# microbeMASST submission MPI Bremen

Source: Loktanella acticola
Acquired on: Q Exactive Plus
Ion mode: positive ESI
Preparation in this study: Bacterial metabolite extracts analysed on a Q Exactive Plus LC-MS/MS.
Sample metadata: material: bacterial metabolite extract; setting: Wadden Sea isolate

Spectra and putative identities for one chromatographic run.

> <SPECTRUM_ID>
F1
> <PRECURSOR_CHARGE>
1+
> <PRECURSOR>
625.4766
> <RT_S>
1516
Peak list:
60.0449|18 "C2H6NO+"
69.0703|4 "C5H9+"
70.0653|18 "C4H8N+"
81.0702|7 "C6H9+"
83.0859|11 "C6H11+"
84.0808|4 "C5H10N+"
95.0855|11 "C7H11+"
97.1013|10 "C7H13+"
106.0498|42 "C3H8NO3+"
109.1009|15 "C8H13+"
115.0864|51 "C5H11N2O+"
121.1008|8 "C9H13+"
123.1164|10 "C9H15+"
129.1021|14 "C6H13N2O+"
135.1162|9 "C10H15+"
145.0602|100 "C5H9N2O3+"
149.1320|5 "C11H17+"
163.0708|9 "C5H11N2O4+"
205.1943|13 "C15H25+"
223.2047|41 "C15H27O+"
252.2313|83 "C16H30NO+"
270.2408|8
280.2260|48 "C17H30NO2+"
298.2367|15 "C17H32NO3+"
365.3154|11 "C22H41N2O2+"
367.2567|31
383.3246|8
385.2680|21 "C20H37N2O5+"
Likely formula C35H64N2O7 ([M+H]+, ion C35H65N2O7+). Class: Carboxylic acids and derivatives. (p = 0.97).
Ranked candidates for C35H64N2O7 [M+H]+: CCCCCC=CCCCCCCCC(=O)OC(CCCCCCC)CCCCCCC(=O)NCC(=O)NC(CO)C(=O)O (18%); CC(C)CCCCCCCC=CCCC(=O)OC(CCCCCCCCCC(C)C)CC(=O)NCC(=O)NC(CO)C(=O)O (in silico) (9%); other (73%)

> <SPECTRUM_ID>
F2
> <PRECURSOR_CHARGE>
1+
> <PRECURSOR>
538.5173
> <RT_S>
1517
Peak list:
57.0705|5 "C4H9+"
60.0449|21 "C2H6NO+"
66.9232|6
67.0547|8 "C5H7+"
69.0702|6 "C5H9+"
71.0858|5 "C5H11+"
81.0701|9 "C6H9+"
95.0856|13 "C7H11+"
97.1013|5 "C7H13+"
109.1009|9 "C8H13+"
121.1008|5 "C9H13+"
135.1166|4 "C10H15+"
184.0734|9
256.2625|46 "C16H34NO+"
264.2672|39 "C18H34N+"
282.2778|66 "C18H36NO+"
283.2811|6
300.2888|6 "C18H38NO2+"
301.0592|5
397.2942|7
502.4967|11 "C34H64NO+"
520.5067|100 "C34H66NO2+"
Head-group and chain ions give ceramide: Cer 18:1;O2/16:0, C34H67NO3, [M+H]+.

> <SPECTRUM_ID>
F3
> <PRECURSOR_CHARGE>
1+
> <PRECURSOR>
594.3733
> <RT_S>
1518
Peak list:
57.0705|4 "C4H9+"
67.0546|6 "C5H7+"
71.0860|4 "C5H11+"
81.0700|3
83.0858|4
85.1014|3
86.0966|4
95.0856|8 "C7H11+"
109.1011|22 "C8H13+"
155.1058|6 "C9H15O2+"
173.1165|12 "C9H17O3+"
184.0726|100 "C5H15NO4P+"
225.2205|4
453.3557|52 "C27H49O5+"
The ion is C29H57NO9P+. Class: Glycerophospholipids. (p = 1.00)

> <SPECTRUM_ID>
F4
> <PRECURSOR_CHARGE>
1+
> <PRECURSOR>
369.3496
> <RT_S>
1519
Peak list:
57.0704|16 "C4H9+"
69.0703|11 "C5H9+"
71.0859|12 "C5H11+"
81.0702|29 "C6H9+"
83.0858|18 "C6H11+"
95.0856|33 "C7H11+"
97.1012|13 "C7H13+"
109.1011|35 "C8H13+"
111.1166|11 "C8H15+"
121.1008|15 "C9H13+"
123.1165|19 "C9H15+"
133.1006|12 "C10H13+"
135.1163|41 "C10H15+"
147.1162|68 "C11H15+"
149.1318|23 "C11H17+"
161.1319|56 "C12H17+"
163.1476|10 "C12H19+"
175.1475|24 "C13H19+"
189.1631|13 "C14H21+"
201.1633|9 "C15H21+"
203.1786|10 "C15H23+"
215.1785|18 "C16H23+"
233.2255|10 "C17H29+"
243.2098|16 "C18H27+"
257.2252|10 "C19H29+"
259.2409|16 "C19H31+"
287.2715|10
369.3500|100 "C27H45+ (precursor)"
The ion is C27H45+. Class: Steroids and steroid derivatives. (p = 1.00)

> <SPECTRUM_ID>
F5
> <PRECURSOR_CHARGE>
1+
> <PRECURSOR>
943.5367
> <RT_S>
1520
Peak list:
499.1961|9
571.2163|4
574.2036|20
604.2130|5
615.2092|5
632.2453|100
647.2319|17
Unknown.

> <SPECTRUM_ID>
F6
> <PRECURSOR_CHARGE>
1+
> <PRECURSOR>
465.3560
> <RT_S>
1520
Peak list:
55.0548|6 "C4H7+"
57.0702|10 "C4H9+"
67.0547|52 "C5H7+"
69.0702|15 "C5H9+"
71.0858|7 "C5H11+"
79.0542|4
81.0702|31 "C6H9+"
83.0859|25 "C6H11+"
93.0700|7 "C7H9+"
95.0855|32 "C7H11+"
97.1011|16 "C7H13+"
107.0855|5 "C8H11+"
109.1010|100 "C8H13+"
111.0801|4 "C7H11O+"
111.1170|4 "C8H15+"
119.0852|6 "C9H11+"
121.1009|13 "C9H13+"
121.9043|3
123.1165|10 "C9H15+"
135.1160|6 "C10H15+"
149.1316|5 "C11H17+"
155.1058|13 "C9H15O2+"
173.1166|19 "C9H17O3+"
237.2207|7 "C16H29O+"
424.4472|4
465.3537|16 "C28H49O5+ (precursor)"
The ion is C28H49O5+. May be an in-source fragment. (p = 0.91)

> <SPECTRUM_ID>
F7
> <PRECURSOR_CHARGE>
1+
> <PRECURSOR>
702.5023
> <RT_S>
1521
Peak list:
55.0549|6 "C4H7+"
57.0705|8 "C4H9+"
58.0656|8 "C3H8N+"
67.0547|14 "C5H7+"
69.0703|23 "C5H9+"
71.0859|5 "C5H11+"
81.0702|30 "C6H9+"
83.0858|24 "C6H11+"
93.0700|5 "C7H9+"
95.0857|32 "C7H11+"
97.1013|20 "C7H13+"
107.0855|6 "C8H11+"
109.1012|18 "C8H13+"
111.1168|14 "C8H15+"
121.1010|23 "C9H13+"
123.1164|12 "C9H15+"
135.1164|19 "C10H15+"
137.1316|8 "C10H17+"
149.1318|11 "C11H17+"
151.1476|4 "C11H19+"
184.0727|88 "C5H15NO4P+"
185.0765|8
219.2095|8 "C16H27+"
237.2208|20 "C16H29O+"
251.2362|10 "C17H31O+"
311.2572|5 "C19H35O3+"
547.4694|23 "C35H63O4+"
561.4858|100 "C36H65O4+"
The ion is C38H73NO8P+. Class: Glycerophospholipids. (p = 1.00)

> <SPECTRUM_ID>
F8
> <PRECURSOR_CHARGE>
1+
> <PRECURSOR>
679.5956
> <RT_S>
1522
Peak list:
70.0656|33 "C4H8N+"
115.0865|100 "C5H11N2O+"
116.0704|7 "C5H10NO2+"
133.0966|4
184.0728|7
265.2504|3
361.3203|4 "C23H41N2O+"
377.3154|5 "C23H41N2O2+"
379.3304|11 "C23H43N2O2+"
380.3148|7 "C23H42NO3+"
395.3260|3
397.3411|8 "C23H45N2O3+"
Likely formula C41H78N2O5 ([M+H]+, ion C41H79N2O5+). Class: Carboxylic acids and derivatives. (p = 0.97).
Ranked candidates for C41H78N2O5 [M+H]+: CCCCCCCCC=CCCCCCCCC(=O)OC(CCCCCCCCCCCCCCC)CC(=O)NC(CCCN)C(=O)O (in silico) (13%); CCCCCCCCC=CCCCCCCCC(=O)OC(CCCCCCCCC)CCCCCCCC(=O)NC(CCCN)C(=O)O (6%); CCCCCCCCC=CCCCCCCCC(=O)OC(CCCCCC)CCCCCCCCCCC(=O)NC(CCCN)C(=O)O (in silico) (3%); other (78%)

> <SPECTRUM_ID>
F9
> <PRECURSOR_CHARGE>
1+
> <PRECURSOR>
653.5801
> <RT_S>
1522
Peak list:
70.0655|30 "C4H8N+"
115.0864|100 "C5H11N2O+"
116.0705|7 "C5H10NO2+"
133.0966|4
145.0602|4 "C5H9N2O3+"
159.0757|3
265.2516|3
278.2467|4
361.3198|8
371.3253|4
379.3304|16 "C23H43N2O2+"
380.3143|9 "C23H42NO3+"
397.3407|9 "C23H45N2O3+"
Likely formula C39H76N2O5 ([M+H]+, ion C39H77N2O5+). Class: Carboxylic acids and derivatives. (p = 1.00).
Ranked candidates for C39H76N2O5 [M+H]+: CCCCCCCCCCCCCCCC(=O)OC(CCCCCCCCCCCCCCC)CC(=O)NC(CCCN)C(=O)O (45%); other (55%)

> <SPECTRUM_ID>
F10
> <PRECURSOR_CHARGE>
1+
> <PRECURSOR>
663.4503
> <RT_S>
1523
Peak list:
184.0727|6
383.1389|3 "C22H24O4P+"
439.2018|27 "C26H32O4P+"
495.2642|100 "C30H40O4P+"
522.4586|8
551.3267|26 "C34H48O4P+"
Neutral formula C42H63O4P ([M+H]+); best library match Tris(2,4-di-tert-butylphenyl)phosphate, SMILES CC(C)(C)c1ccc(OP(=O)(Oc2ccc(C(C)(C)C)cc2C(C)(C)C)Oc2ccc(C(C)(C)C)cc2C(C)(C)C)c(C(C)(C)C)c1. Regioisomers cannot be ruled out by MS2. (Organic acids and derivatives > Organic phosphoric acids and derivatives)

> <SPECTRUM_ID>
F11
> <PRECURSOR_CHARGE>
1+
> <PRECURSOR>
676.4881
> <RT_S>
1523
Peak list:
55.0548|3
57.0705|11 "C4H9+"
67.0547|7 "C5H7+"
69.0703|12 "C5H9+"
71.0859|11 "C5H11+"
81.0701|15 "C6H9+"
83.0858|12 "C6H11+"
85.1014|7 "C6H13+"
86.0966|5 "C5H12N+"
95.0856|20 "C7H11+"
97.1012|9 "C7H13+"
109.1011|13 "C8H13+"
111.1167|7 "C8H15+"
121.1011|8 "C9H13+"
123.1166|8 "C9H15+"
135.1164|7 "C10H15+"
137.1320|6 "C10H17+"
149.1319|3
184.0727|100 "C5H15NO4P+"
219.2096|4 "C16H27+"
225.2204|9 "C15H29O+"
237.2204|10 "C16H29O+"
280.2618|5
299.2572|3
311.2570|3
535.4702|81 "C34H63O4+"
The ion is C36H71NO8P+. Class: Glycerophospholipids. (p = 1.00)

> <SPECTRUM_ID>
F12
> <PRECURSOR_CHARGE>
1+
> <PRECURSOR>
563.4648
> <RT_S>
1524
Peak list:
55.0547|11 "C4H7+"
57.0704|34 "C4H9+"
67.0547|34 "C5H7+"
69.0702|65 "C5H9+"
71.0858|32 "C5H11+"
81.0701|100 "C6H9+"
83.0858|59 "C6H11+"
93.0700|15 "C7H9+"
95.0855|77 "C7H11+"
97.1012|48 "C7H13+"
107.0854|17 "C8H11+"
109.1012|70 "C8H13+"
111.1165|12 "C8H15+"
121.1011|26 "C9H13+"
123.1167|42 "C9H15+"
127.0390|33 "C6H7O3+"
133.1005|9 "C10H13+"
135.1165|42 "C10H15+"
147.1167|10 "C11H15+"
149.1319|15 "C11H17+"
151.1479|10 "C11H19+"
161.1319|11 "C12H17+"
245.2245|11
291.2307|13 "C19H31O2+"
471.4171|38 "C32H55O2+"
489.4296|32 "C32H57O3+"
545.4540|11 "C35H61O4+"
563.4728|17 "C35H63O5+ (precursor)"
Tentative composition C35H63O5+. (p = 0.79)

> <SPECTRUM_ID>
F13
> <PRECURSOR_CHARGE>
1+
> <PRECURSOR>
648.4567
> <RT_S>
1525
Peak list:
55.0547|4
57.0704|14 "C4H9+"
67.0546|6 "C5H7+"
69.0703|12 "C5H9+"
71.0860|13 "C5H11+"
81.0701|15 "C6H9+"
83.0858|15 "C6H11+"
85.1013|8 "C6H13+"
95.0856|21 "C7H11+"
97.0648|5 "C6H9O+"
97.1013|14 "C7H13+"
107.0853|5 "C8H11+"
109.1010|21 "C8H13+"
111.1167|7 "C8H15+"
121.1009|10 "C9H13+"
123.1165|12 "C9H15+"
135.1163|11 "C10H15+"
137.1319|5 "C10H17+"
149.1318|8 "C11H17+"
184.0727|44 "C5H15NO4P+"
205.1942|4
211.2048|10 "C14H27O+"
266.2472|4 "C17H32NO+"
297.2410|3
507.4390|100 "C32H59O4+"
The ion is C34H67NO8P+. Class: Glycerophospholipids. (p = 1.00)

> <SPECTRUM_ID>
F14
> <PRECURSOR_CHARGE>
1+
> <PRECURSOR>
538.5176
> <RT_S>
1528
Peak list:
57.0703|6 "C4H9+"
60.0449|23 "C2H6NO+"
67.0546|6 "C5H7+"
69.0702|5 "C5H9+"
81.0701|13 "C6H9+"
83.0856|7 "C6H11+"
93.0701|5 "C7H9+"
95.0856|11 "C7H11+"
97.1012|7 "C7H13+"
109.1010|7 "C8H13+"
121.1009|7 "C9H13+"
184.0725|13
256.2624|40 "C16H34NO+"
264.2676|39 "C18H34N+"
282.2776|59 "C18H36NO+"
283.2817|7
300.2883|8 "C18H38NO2+"
397.2916|7
502.4963|8 "C34H64NO+"
520.5076|100 "C34H66NO2+"
ceramide; Cer 18:1;O2/16:0; C34H67NO3; [M+H]+. Double-bond positions are not determined.

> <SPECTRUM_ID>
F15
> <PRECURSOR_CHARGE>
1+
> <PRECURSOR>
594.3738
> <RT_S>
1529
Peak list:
57.0704|5 "C4H9+"
67.0547|8 "C5H7+"
69.0702|3
71.0859|6 "C5H11+"
81.0701|5 "C6H9+"
83.0857|4
85.1014|3
86.0967|4
95.0856|8 "C7H11+"
109.1011|29 "C8H13+"
123.1165|4
155.1059|8 "C9H15O2+"
173.1166|13 "C9H17O3+"
180.1375|3
184.0726|100 "C5H15NO4P+"
198.1483|4
225.2202|5 "C15H29O+"
229.1422|3
299.2569|4
453.3557|65 "C27H49O5+"
The ion is C29H57NO9P+. Class: Glycerophospholipids. (p = 0.99)

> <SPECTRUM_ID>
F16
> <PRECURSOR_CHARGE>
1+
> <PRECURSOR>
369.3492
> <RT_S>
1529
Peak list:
57.0705|11 "C4H9+"
69.0702|10 "C5H9+"
71.0858|14 "C5H11+"
81.0701|29 "C6H9+"
83.0857|20 "C6H11+"
95.0856|33 "C7H11+"
97.1013|15 "C7H13+"
109.1011|38 "C8H13+"
111.1166|11 "C8H15+"
121.1008|16 "C9H13+"
123.1166|21 "C9H15+"
133.1006|11 "C10H13+"
135.1163|39 "C10H15+"
147.1162|64 "C11H15+"
149.1320|26 "C11H17+"
161.1319|60 "C12H17+"
163.1471|10 "C12H19+"
175.1475|25 "C13H19+"
189.1632|15 "C14H21+"
203.1783|12 "C15H23+"
215.1786|21 "C16H23+"
229.1941|10 "C17H25+"
233.2255|9 "C17H29+"
243.2099|17 "C18H27+"
257.2254|9 "C19H29+"
259.2412|15 "C19H31+"
287.2721|10 "C21H35+"
369.3495|100 "C27H45+ (precursor)"
The ion is C27H45+. Class: Steroids and steroid derivatives. (p = 1.00)

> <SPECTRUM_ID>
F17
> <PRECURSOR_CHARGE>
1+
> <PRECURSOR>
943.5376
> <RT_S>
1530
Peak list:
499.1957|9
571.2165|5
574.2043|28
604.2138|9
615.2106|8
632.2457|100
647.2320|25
Unassigned.

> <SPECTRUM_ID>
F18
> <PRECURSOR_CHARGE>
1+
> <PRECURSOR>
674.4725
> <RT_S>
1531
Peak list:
58.0656|5 "C3H8N+"
69.0702|4
81.0702|5 "C6H9+"
83.0858|5 "C6H11+"
86.0966|5 "C5H12N+"
95.0856|5 "C7H11+"
97.1012|4
109.1012|4 "C8H13+"
121.1009|4 "C9H13+"
123.1163|4
135.1163|5 "C10H15+"
149.1321|3
184.0727|100 "C5H15NO4P+"
519.4392|15 "C33H59O4+"
533.4547|12 "C34H61O4+"
The ion is C36H69NO8P+. Class: Glycerophospholipids. (p = 0.98)

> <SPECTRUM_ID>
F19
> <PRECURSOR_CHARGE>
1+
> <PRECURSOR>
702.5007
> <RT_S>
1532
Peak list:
55.0548|7 "C4H7+"
57.0705|8 "C4H9+"
58.0657|9 "C3H8N+"
67.0547|14 "C5H7+"
69.0703|20 "C5H9+"
71.0859|5 "C5H11+"
81.0702|28 "C6H9+"
83.0858|24 "C6H11+"
95.0856|32 "C7H11+"
97.1012|23 "C7H13+"
107.0854|7 "C8H11+"
109.1012|16 "C8H13+"
111.1167|11 "C8H15+"
121.1009|22 "C9H13+"
123.1165|14 "C9H15+"
135.1163|21 "C10H15+"
137.1319|7 "C10H17+"
149.1322|10 "C11H17+"
163.1479|5 "C12H19+"
184.0727|78 "C5H15NO4P+"
185.0768|7
219.2100|7 "C16H27+"
237.2207|18 "C16H29O+"
251.2356|10 "C17H31O+"
311.2570|5 "C19H35O3+"
325.2726|5 "C20H37O3+"
547.4706|21 "C35H63O4+"
561.4860|100 "C36H65O4+"
The ion is C38H73NO8P+. Class: Glycerophospholipids. (p = 1.00)

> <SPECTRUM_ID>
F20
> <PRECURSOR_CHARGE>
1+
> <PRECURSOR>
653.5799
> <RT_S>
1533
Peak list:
70.0655|29 "C4H8N+"
115.0864|100 "C5H11N2O+"
116.0704|6 "C5H10NO2+"
133.0969|3
145.0601|4
159.0757|4
278.2469|3
361.3195|8
371.3248|4
379.3302|17 "C23H43N2O2+"
380.3141|10 "C23H42NO3+"
397.3414|8 "C23H45N2O3+"
Likely formula C39H76N2O5 ([M+H]+, ion C39H77N2O5+). Class: Carboxylic acids and derivatives. (p = 0.99).
Ranked candidates for C39H76N2O5 [M+H]+: CCCCCCCCCCCCCCCC(=O)OC(CCCCCCCCCCCCCCC)CC(=O)NC(CCCN)C(=O)O (45%); other (55%)

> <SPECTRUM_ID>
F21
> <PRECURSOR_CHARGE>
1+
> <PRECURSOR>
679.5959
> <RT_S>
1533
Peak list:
70.0655|33 "C4H8N+"
115.0864|100 "C5H11N2O+"
116.0705|8 "C5H10NO2+"
133.0966|4
184.0729|6
361.3203|5 "C23H41N2O+"
377.3150|5 "C23H41N2O2+"
379.3304|12 "C23H43N2O2+"
380.3141|7 "C23H42NO3+"
397.3412|8 "C23H45N2O3+"
511.2596|4
538.4808|4
Likely formula C41H78N2O5 ([M+H]+, ion C41H79N2O5+). Class: Carboxylic acids and derivatives. (p = 0.97).
Ranked candidates for C41H78N2O5 [M+H]+: CCCCCCCCC=CCCCCCCCC(=O)OC(CCCCCCCCCCCCCCC)CC(=O)NC(CCCN)C(=O)O (in silico) (13%); CCCCCCCCC=CCCCCCCCC(=O)OC(CCCCCCCCC)CCCCCCCC(=O)NC(CCCN)C(=O)O (6%); CCCCCCCCC=CCCCCCCCC(=O)OC(CCCCCC)CCCCCCCCCCC(=O)NC(CCCN)C(=O)O (in silico) (3%); other (78%)

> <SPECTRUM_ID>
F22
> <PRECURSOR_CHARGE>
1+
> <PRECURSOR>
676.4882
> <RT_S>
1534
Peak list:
55.0548|3
57.0704|15 "C4H9+"
67.0547|9 "C5H7+"
69.0703|15 "C5H9+"
71.0859|14 "C5H11+"
81.0701|22 "C6H9+"
83.0857|16 "C6H11+"
85.1014|8 "C6H13+"
86.0964|3
93.0700|3
95.0856|26 "C7H11+"
97.1013|13 "C7H13+"
109.1011|15 "C8H13+"
111.1167|10 "C8H15+"
121.1010|9 "C9H13+"
123.1166|11 "C9H15+"
135.1163|9 "C10H15+"
137.1319|8 "C10H17+"
149.1316|5 "C11H17+"
184.0726|92 "C5H15NO4P+"
219.2097|4 "C16H27+"
225.2203|10 "C15H29O+"
237.2202|13 "C16H29O+"
280.2624|6 "C18H34NO+"
299.2563|4
311.2566|4 "C19H35O3+"
535.4701|100 "C34H63O4+"
The ion is C36H71NO8P+. Class: Glycerophospholipids. (p = 1.00)
